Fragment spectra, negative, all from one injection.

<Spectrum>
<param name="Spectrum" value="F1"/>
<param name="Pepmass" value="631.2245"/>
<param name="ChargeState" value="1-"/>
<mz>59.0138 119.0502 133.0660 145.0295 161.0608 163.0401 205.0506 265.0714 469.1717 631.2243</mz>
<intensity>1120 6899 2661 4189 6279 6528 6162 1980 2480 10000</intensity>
<ion>"C2H3O2-" "C8H7O-" "C9H9O-" "C9H5O2-" "C10H9O2-" "C9H7O3-" "C11H9O4-" "" "C22H29O11-" "precursor"</ion>
</Spectrum>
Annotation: Composition C28H39O16-; not identified further. Confidence 0.99. CE 27.5.

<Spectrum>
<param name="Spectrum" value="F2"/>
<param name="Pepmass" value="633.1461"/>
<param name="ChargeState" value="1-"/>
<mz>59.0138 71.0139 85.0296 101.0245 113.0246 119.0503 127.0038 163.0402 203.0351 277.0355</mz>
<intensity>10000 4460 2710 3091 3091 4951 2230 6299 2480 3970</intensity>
<ion>"C2H3O2-" "C3H3O2-" "C4H5O2-" "C4H5O3-" "C5H5O3-" "C8H7O-" "C5H3O4-" "C9H7O3-" "C11H7O4-" "C13H9O7-"</ion>
</Spectrum>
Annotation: Ion C29H29O16-, likely [M-H]- of C29H30O16; structure open. Confidence 0.84. CE 27.5.

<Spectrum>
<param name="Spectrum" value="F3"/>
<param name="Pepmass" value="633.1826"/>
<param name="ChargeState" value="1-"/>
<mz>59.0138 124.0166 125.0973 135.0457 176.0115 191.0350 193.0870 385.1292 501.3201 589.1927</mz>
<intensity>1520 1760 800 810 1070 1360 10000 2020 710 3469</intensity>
<ion>"C2H3O2-" "C6H4O3-•" "C8H13O-" "C8H7O2-" "" "C10H7O4-" "C11H13O3-" "C21H21O7-" "" "C29H33O13- loss of CO2"</ion>
</Spectrum>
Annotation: Ion formula probably C30H33O15-. Confidence 0.76. CE 27.5.

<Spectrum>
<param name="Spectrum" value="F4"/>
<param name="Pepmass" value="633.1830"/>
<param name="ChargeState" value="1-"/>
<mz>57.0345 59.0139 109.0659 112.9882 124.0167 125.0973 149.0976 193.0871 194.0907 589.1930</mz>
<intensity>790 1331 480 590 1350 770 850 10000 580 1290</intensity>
<ion>"C3H5O-" "C2H3O2-" "C7H9O-" "C4HO4-" "C6H4O3-•" "C8H13O-" "C10H13O-" "C11H13O3-" "" "C29H33O13- loss of CO2"</ion>
</Spectrum>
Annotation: Ion formula probably C30H33O15-. Confidence 0.76. CE 27.5.

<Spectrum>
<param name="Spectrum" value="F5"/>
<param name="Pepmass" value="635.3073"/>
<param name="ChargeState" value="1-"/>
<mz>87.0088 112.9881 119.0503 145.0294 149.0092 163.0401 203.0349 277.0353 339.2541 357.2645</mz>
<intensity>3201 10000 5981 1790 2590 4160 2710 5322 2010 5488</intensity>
<ion>"C3H3O3-" "C4HO4-" "C8H7O-" "C9H5O2-" "C4H5O6-" "C9H7O3-" "C11H7O4-" "C13H9O7-" "C20H35O4-" ""</ion>
</Spectrum>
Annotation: Composition C33H47O12-; not identified further. Confidence 0.96. CE 27.5.

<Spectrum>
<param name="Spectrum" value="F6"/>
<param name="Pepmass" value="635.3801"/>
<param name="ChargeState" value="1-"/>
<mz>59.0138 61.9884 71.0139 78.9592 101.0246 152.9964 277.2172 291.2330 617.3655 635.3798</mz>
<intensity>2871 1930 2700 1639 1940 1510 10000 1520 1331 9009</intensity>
<ion>"C2H3O2-" "" "C3H3O2-" "" "C4H5O3-" "" "C18H29O2-" "C19H31O2-" "" "precursor"</ion>
</Spectrum>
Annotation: Composition C35H55O10-; not identified further. Confidence 0.98. CE 27.5.

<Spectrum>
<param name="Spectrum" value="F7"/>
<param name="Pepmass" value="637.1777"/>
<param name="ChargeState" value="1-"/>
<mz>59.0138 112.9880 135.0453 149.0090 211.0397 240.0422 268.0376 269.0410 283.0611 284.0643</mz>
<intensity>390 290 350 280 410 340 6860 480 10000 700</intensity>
<ion>"" "" "" "" "" "" "C15H8O5-•" "" "C16H11O5-" ""</ion>
</Spectrum>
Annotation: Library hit: COc1ccc(-c2coc3cc(OC4OC(COC5OC(C)C(O)C(O)C5O)C(O)C(O)C4O)cc(O)c3c2=O)cc1; C28H32O14; [M+HCOO]-. Could also be Fortunellin (COc1ccc(-c2cc(=O)c3c(O)cc(OC4OC(CO)C(O)C(O)C4OC4OC(C)C(O)C(O)C4O)cc3o2)cc1). Compound class: Phenylpropanoids and polyketides / Isoflavonoids. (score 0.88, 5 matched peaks). CE 27.5.

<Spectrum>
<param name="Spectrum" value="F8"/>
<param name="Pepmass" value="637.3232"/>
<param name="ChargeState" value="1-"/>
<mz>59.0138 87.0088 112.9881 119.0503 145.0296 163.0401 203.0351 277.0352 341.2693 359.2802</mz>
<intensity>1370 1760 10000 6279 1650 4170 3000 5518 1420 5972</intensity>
<ion>"C2H3O2-" "C3H3O3-" "C4HO4-" "C8H7O-" "C9H5O2-" "C9H7O3-" "C11H7O4-" "C13H9O7-" "" ""</ion>
</Spectrum>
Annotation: Composition C33H49O12-; not identified further. Confidence 0.98. CE 27.5.

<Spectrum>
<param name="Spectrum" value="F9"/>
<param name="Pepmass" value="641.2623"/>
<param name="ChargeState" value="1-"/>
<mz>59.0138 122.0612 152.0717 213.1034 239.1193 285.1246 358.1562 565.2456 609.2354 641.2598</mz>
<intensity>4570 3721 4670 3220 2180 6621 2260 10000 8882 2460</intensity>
<ion>"C2H3O2-" "C7H8NO-" "C8H10NO2-" "C13H13N2O-" "C15H15N2O-" "C16H17N2O3-" "C22H20N3O2-" "C33H33N4O5- loss of C2H4O3" "C34H33N4O7- loss of CH4O" "precursor"</ion>
</Spectrum>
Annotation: Composition C35H37N4O8-; not identified further. Likely class: Tetrapyrroles and derivatives. Confidence 1.00. CE 27.5.

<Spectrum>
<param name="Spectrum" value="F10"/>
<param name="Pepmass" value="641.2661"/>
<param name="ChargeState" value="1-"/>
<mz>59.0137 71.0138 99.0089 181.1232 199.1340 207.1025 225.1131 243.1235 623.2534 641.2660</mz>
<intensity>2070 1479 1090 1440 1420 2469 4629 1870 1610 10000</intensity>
<ion>"C2H3O2-" "C3H3O2-" "C4H3O3-" "C11H17O2-" "C11H19O3-" "C12H15O3-" "C12H17O4-" "C12H19O5-" "" "precursor"</ion>
</Spectrum>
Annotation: Composition C27H45O17-; not identified further. Confidence 0.99. CE 27.5.

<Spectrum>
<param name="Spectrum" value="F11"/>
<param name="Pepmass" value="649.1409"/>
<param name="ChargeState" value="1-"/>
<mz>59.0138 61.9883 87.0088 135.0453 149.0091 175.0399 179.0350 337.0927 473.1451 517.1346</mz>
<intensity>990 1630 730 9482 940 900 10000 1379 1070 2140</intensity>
<ion>"C2H3O2-" "" "C3H3O3-" "C8H7O2-" "C4H5O6-" "C10H7O3-" "C9H7O4-" "" "" ""</ion>
</Spectrum>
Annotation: Composition C29H29O17-; not identified further. Confidence 0.90. CE 27.5.

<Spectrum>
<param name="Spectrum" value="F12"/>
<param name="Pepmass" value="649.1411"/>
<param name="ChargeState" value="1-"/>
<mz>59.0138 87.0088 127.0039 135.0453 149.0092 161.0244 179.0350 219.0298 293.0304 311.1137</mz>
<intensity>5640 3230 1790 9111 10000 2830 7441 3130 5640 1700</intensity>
<ion>"C2H3O2-" "C3H3O3-" "C5H3O4-" "C8H7O2-" "C4H5O6-" "C9H5O3-" "C9H7O4-" "C11H7O5-" "C13H9O8-" "C15H19O7-"</ion>
</Spectrum>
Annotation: Ion C29H29O17-, likely [M-H]- of C29H30O17; structure open. Confidence 0.71. CE 27.5.

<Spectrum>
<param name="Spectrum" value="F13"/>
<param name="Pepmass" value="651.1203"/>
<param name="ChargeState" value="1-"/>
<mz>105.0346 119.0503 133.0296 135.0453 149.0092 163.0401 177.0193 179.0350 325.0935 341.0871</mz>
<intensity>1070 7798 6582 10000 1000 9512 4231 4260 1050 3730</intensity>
<ion>"C7H5O-" "C8H7O-" "C8H5O2-" "C8H7O2-" "C4H5O6-" "C9H7O3-" "C9H5O4-" "C9H7O4-" "C15H17O8-" ""</ion>
</Spectrum>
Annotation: Ion C28H27O18-, likely [M-H]- of C28H28O18; structure open. Confidence 0.98. CE 27.5.

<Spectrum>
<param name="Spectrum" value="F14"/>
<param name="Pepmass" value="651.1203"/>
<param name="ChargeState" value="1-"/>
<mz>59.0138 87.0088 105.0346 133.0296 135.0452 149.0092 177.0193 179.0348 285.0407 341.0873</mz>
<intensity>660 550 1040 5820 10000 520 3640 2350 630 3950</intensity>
<ion>"C2H3O2-" "C3H3O3-" "C7H5O-" "C8H5O2-" "C8H7O2-" "C4H5O6-" "C9H5O4-" "C9H7O4-" "C15H9O6-" ""</ion>
</Spectrum>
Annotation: Ion C28H27O18-, likely [M-H]- of C28H28O18; structure open. Confidence 0.98. CE 27.5.

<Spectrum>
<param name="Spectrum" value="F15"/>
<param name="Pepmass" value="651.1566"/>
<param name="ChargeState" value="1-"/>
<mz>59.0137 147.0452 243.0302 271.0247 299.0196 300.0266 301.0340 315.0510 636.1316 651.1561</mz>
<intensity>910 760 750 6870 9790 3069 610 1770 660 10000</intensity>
<ion>"C2H3O2-" "C9H7O2-" "C13H7O5-" "" "" "" "" "C16H11O7-" "" "precursor"</ion>
</Spectrum>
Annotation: Ion C29H31O17-, likely [M-H]- of C29H32O17; structure open. Likely class: Flavonoids. Confidence 0.99. CE 27.5.
Candidates for C29H32O17 [M-H]-, with the chance of each: COc1c(O)cc(-c2cc(=O)c3c(O)cc(OC4OC(COC(C)=O)C(O)C(O)C4OC4OCC(O)(CO)C4O)cc3o2)cc1O, p=0.12; COc1c(-c2ccc(O)c(O)c2)oc2cc(OC3OC(COC(C)=O)C(O)C(O)C3OC3OCC(O)(CO)C3O)cc(O)c2c1=O (in silico), p=0.08; something else, p=0.80

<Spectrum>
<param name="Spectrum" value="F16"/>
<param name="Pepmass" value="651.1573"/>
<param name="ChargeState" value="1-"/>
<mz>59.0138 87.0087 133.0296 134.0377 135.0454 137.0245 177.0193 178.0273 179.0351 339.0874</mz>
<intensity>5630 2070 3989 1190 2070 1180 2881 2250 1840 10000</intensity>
<ion>"C2H3O2-" "C3H3O3-" "C8H5O2-" "C8H6O2-•" "C8H7O2-" "C7H5O3-" "C9H5O4-" "C9H6O4-•" "C9H7O4-" "C19H15O6-"</ion>
</Spectrum>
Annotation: C29H31O17- fits the precursor and fragments; [M-H]- of C29H32O17. Structure not assigned. CE 27.5.

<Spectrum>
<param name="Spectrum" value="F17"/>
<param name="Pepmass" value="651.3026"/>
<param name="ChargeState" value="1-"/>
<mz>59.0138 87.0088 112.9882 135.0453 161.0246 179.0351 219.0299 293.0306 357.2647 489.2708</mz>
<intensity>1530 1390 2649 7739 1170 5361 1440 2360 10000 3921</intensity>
<ion>"C2H3O2-" "C3H3O3-" "C4HO4-" "C8H7O2-" "C9H5O3-" "C9H7O4-" "C11H7O5-" "C13H9O8-" "C20H37O5-" "C24H41O10-"</ion>
</Spectrum>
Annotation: Composition C33H47O13-; not identified further. Confidence 0.98. CE 27.5.

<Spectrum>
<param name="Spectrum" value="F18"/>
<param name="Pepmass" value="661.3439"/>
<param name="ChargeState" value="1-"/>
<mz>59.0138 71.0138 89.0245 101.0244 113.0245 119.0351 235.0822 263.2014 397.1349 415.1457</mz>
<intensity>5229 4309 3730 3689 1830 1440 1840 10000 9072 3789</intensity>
<ion>"C2H3O2-" "C3H3O2-" "C3H5O3-" "C4H5O3-" "C5H5O3-" "C4H7O4-" "C9H15O7-" "C17H27O2-" "" "C15H27O13-"</ion>
</Spectrum>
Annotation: Composition C32H53O14-; not identified further. Confidence 0.93. CE 27.5.

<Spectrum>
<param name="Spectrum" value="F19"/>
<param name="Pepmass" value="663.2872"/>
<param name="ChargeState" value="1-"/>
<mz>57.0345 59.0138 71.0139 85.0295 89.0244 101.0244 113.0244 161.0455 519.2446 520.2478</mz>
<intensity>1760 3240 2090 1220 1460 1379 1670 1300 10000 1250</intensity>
<ion>"C3H5O-" "C2H3O2-" "C3H3O2-" "C4H5O2-" "C3H5O3-" "C4H5O3-" "C5H5O3-" "C6H9O5-" "C24H39O12-" ""</ion>
</Spectrum>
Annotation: Composition C30H47O16-; not identified further. Confidence 1.00. CE 27.5.

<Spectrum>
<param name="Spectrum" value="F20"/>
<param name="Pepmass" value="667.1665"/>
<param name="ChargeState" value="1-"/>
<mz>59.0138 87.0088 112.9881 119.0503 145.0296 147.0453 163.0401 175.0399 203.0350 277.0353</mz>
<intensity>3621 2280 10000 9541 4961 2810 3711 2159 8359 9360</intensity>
<ion>"C2H3O2-" "C3H3O3-" "C4HO4-" "C8H7O-" "C9H5O2-" "C9H7O2-" "C9H7O3-" "C10H7O3-" "C11H7O4-" "C13H9O7-"</ion>
</Spectrum>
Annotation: Composition C33H31O15-; not identified further. Confidence 0.99. CE 27.5.

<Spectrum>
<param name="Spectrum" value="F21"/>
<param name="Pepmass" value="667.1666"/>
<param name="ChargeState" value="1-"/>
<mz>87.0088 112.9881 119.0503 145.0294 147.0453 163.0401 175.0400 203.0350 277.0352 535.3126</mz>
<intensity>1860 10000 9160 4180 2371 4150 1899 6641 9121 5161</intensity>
<ion>"C3H3O3-" "C4HO4-" "C8H7O-" "C9H5O2-" "C9H7O2-" "C9H7O3-" "C10H7O3-" "C11H7O4-" "C13H9O7-" ""</ion>
</Spectrum>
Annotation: Ion C33H31O15-, likely [M-H]- of C33H32O15; structure open. Confidence 0.96. CE 27.5.

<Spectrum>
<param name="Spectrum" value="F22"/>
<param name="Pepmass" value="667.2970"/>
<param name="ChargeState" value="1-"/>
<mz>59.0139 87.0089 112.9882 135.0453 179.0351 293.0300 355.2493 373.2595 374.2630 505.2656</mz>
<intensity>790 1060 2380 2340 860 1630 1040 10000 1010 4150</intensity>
<ion>"C2H3O2-" "C3H3O3-" "C4HO4-" "C8H7O2-" "C9H7O4-" "" "C20H35O5-" "C20H37O6-" "" "C24H41O11-"</ion>
</Spectrum>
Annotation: Ion C33H47O14-, likely [M-H]- of C33H48O14; structure open. Confidence 0.97. CE 27.5.

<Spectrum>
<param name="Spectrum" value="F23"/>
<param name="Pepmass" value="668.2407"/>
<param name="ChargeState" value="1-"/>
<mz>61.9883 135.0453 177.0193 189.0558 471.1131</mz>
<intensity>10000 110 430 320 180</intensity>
<ion>"" "" "C9H5O4-" "" ""</ion>
</Spectrum>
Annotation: Precursor ion composition C27H42NO18-; no structure assigned. CE 27.5.

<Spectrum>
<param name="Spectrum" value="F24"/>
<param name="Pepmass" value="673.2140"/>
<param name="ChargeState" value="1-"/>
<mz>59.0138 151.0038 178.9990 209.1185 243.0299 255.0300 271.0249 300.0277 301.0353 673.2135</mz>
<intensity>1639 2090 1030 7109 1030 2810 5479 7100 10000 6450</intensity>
<ion>"C2H3O2-" "" "" "C12H17O3-" "C13H7O5-" "" "" "C15H8O7-•" "C15H9O7-" "precursor"</ion>
</Spectrum>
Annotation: Ion C33H37O15-, likely [M-H]- of C33H38O15; structure open. Confidence 0.96. CE 27.5.

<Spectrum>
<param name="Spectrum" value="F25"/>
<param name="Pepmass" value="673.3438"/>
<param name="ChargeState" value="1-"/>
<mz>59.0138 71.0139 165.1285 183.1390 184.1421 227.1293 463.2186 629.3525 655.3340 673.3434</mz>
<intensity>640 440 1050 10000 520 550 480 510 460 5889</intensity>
<ion>"C2H3O2-" "C3H3O2-" "C11H17O-" "C11H19O2-" "" "C12H19O4-" "C21H35O11-" "" "C33H51O13- loss of H2O" "precursor"</ion>
</Spectrum>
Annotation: Ion C33H53O14-, likely [M-H]- of C33H54O14; structure open. Confidence 0.97. CE 27.5.

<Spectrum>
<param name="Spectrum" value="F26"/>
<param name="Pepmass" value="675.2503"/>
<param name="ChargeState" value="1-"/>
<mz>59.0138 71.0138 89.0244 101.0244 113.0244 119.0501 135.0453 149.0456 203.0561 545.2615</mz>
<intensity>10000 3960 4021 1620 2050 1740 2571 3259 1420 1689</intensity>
<ion>"C2H3O2-" "C3H3O2-" "C3H5O3-" "C4H5O3-" "C5H5O3-" "C8H7O-" "C8H7O2-" "C5H9O5-" "C8H11O6-" "C26H41O12-"</ion>
</Spectrum>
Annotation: Composition C30H43O17-; not identified further. Confidence 0.92. CE 27.5.

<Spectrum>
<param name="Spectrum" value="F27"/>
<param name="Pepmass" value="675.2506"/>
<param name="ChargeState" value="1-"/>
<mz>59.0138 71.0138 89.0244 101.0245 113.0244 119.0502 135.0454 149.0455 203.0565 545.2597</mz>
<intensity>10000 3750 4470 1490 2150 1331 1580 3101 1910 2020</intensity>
<ion>"C2H3O2-" "C3H3O2-" "C3H5O3-" "C4H5O3-" "C5H5O3-" "C8H7O-" "C8H7O2-" "C5H9O5-" "C8H11O6-" ""</ion>
</Spectrum>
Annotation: Composition C30H43O17-; not identified further. Confidence 0.92. CE 27.5.

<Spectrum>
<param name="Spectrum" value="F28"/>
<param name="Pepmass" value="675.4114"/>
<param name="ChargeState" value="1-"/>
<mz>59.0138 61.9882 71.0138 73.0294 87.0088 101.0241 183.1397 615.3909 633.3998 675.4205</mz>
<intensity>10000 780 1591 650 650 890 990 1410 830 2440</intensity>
<ion>"C2H3O2-" "" "C3H3O2-" "C3H5O2-" "C3H3O3-" "C4H5O3-" "C11H19O2-" "C36H55O8- loss of C2H4O2" "" "precursor"</ion>
</Spectrum>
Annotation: Composition C38H59O10-; not identified further. Confidence 0.99. CE 27.5.

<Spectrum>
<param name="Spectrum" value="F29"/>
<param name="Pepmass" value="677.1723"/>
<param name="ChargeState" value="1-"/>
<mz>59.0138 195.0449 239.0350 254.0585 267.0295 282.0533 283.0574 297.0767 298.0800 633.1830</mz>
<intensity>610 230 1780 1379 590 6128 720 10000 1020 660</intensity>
<ion>"C2H3O2-" "" "" "C15H10O4-•" "" "C16H10O5-•" "" "C17H13O5-" "" "C30H33O15- loss of CO2"</ion>
</Spectrum>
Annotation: Ion C31H33O17-, likely [M-H]- of C31H34O17; structure open. Confidence 0.95. CE 27.5.

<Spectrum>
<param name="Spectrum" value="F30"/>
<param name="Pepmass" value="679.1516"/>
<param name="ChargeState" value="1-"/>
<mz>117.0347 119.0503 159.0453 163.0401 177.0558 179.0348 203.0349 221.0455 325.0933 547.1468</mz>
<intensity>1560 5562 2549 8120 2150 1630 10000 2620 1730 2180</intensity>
<ion>"C8H5O-" "C8H7O-" "C10H7O2-" "C9H7O3-" "C10H9O3-" "C9H7O4-" "C11H7O4-" "C11H9O5-" "C15H17O8-" "C26H27O13-"</ion>
</Spectrum>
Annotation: Ion C30H31O18-, likely [M-H]- of C30H32O18; structure open. Confidence 0.98. CE 27.5.

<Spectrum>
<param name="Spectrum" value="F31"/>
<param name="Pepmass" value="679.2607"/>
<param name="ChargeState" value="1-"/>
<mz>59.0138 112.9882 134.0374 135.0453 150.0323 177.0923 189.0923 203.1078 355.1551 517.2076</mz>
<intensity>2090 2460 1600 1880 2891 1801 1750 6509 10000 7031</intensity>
<ion>"C2H3O2-" "C4HO4-" "C8H6O2-•" "C8H7O2-" "C8H6O3-•" "C11H13O2-" "C12H13O2-" "C13H15O2-" "C21H23O5-" ""</ion>
</Spectrum>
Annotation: Composition C33H43O15-; not identified further. Confidence 0.96. CE 27.5.

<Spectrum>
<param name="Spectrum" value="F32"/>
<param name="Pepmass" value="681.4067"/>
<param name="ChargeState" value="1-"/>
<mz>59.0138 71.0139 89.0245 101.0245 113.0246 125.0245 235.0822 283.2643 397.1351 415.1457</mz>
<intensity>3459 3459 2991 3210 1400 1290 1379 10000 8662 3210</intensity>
<ion>"C2H3O2-" "C3H3O2-" "C3H5O3-" "C4H5O3-" "C5H5O3-" "C6H5O3-" "C9H15O7-" "C18H35O2-" "C15H25O12-" "C15H27O13-"</ion>
</Spectrum>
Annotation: Composition C33H61O14-; not identified further. Confidence 0.99. CE 27.5.

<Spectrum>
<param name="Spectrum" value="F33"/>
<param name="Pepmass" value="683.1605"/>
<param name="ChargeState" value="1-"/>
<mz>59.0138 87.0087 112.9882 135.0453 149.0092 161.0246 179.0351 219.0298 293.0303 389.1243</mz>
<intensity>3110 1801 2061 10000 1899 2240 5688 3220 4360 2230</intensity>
<ion>"C2H3O2-" "C3H3O3-" "C4HO4-" "C8H7O2-" "C4H5O6-" "C9H5O3-" "C9H7O4-" "C11H7O5-" "C13H9O8-" "C20H21O8-"</ion>
</Spectrum>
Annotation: Composition C33H31O16-; not identified further. Confidence 1.00. CE 27.5.

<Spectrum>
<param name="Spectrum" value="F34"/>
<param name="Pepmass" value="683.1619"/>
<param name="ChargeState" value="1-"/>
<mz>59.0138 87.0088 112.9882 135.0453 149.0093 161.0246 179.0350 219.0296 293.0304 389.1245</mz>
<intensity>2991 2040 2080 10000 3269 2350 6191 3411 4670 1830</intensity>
<ion>"C2H3O2-" "C3H3O3-" "C4HO4-" "C8H7O2-" "C4H5O6-" "C9H5O3-" "C9H7O4-" "C11H7O5-" "C13H9O8-" "C20H21O8-"</ion>
</Spectrum>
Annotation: Ion C33H31O16-, likely [M-H]- of C33H32O16; structure open. Confidence 1.00. CE 27.5.
Candidates for C33H32O16 [M-H]-, with the chance of each: COc1cc(C(O)C(CO)Oc2ccc(C=CC(=O)OC(C(=O)O)C(OC(=O)C=Cc3ccc(O)c(O)c3)C(=O)O)cc2OC)ccc1O (in silico), p=0.16; something else, p=0.84

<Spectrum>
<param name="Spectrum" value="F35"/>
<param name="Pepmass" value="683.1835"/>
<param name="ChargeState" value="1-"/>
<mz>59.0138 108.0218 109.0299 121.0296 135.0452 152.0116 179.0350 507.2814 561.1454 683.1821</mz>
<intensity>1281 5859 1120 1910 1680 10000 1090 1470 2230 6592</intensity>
<ion>"C2H3O2-" "C6H4O2-•" "C6H5O2-" "C7H5O2-" "C8H7O2-" "C7H4O4-•" "C9H7O4-" "" "" "precursor"</ion>
</Spectrum>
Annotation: Ion C30H35O18-, likely [M-H]- of C30H36O18; structure open. Confidence 0.95. CE 27.5.

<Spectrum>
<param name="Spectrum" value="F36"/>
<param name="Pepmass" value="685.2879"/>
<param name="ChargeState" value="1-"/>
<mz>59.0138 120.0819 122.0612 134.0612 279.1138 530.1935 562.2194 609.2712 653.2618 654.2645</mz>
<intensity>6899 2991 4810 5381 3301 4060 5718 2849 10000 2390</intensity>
<ion>"C2H3O2-" "C8H10N-" "C7H8NO-" "C8H8NO-" "C17H15N2O2-" "C29H28N3O7-" "C30H32N3O8-" "" "C36H37N4O8- loss of CH4O" ""</ion>
</Spectrum>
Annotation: Ion C37H41N4O9-, likely [M-H]- of C37H42N4O9; structure open. Likely class: Tetrapyrroles and derivatives. Confidence 0.99. CE 27.5.
Candidates for C37H42N4O9 [M-H]-, with the chance of each: C=CC1=C(C)C(Cc2[nH]c(C3c4[nH]c(Cc5[nH]c(C=O)c(C)c5CCOC(C)=O)c(C)c4C(=O)C3C(=O)OC)c(CCC(=O)O)c2C)NC1=O (in silico), p=0.17; something else, p=0.83

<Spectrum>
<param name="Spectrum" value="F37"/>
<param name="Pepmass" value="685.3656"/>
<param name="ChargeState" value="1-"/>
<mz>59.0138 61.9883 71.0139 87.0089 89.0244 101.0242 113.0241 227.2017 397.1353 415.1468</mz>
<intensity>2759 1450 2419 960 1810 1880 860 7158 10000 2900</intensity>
<ion>"C2H3O2-" "" "C3H3O2-" "C3H3O3-" "C3H5O3-" "C4H5O3-" "C5H5O3-" "C14H27O2-" "C15H25O12-" "C15H27O13-"</ion>
</Spectrum>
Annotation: Composition C31H57O16-; not identified further. Confidence 0.96. CE 27.5.

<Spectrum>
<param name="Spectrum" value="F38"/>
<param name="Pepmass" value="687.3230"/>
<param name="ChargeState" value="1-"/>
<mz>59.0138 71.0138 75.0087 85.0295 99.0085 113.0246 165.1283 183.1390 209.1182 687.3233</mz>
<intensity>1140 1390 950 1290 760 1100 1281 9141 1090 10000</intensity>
<ion>"C2H3O2-" "C3H3O2-" "C2H3O3-" "C4H5O2-" "C4H3O3-" "C5H5O3-" "C11H17O-" "C11H19O2-" "C12H17O3-" "precursor"</ion>
</Spectrum>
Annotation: Ion C33H51O15-, likely [M-H]- of C33H52O15; structure open. Confidence 0.96. CE 27.5.

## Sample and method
Study organism: Pterocarpus macrocarpus
Mass spectrometer: Q Exactive
Study: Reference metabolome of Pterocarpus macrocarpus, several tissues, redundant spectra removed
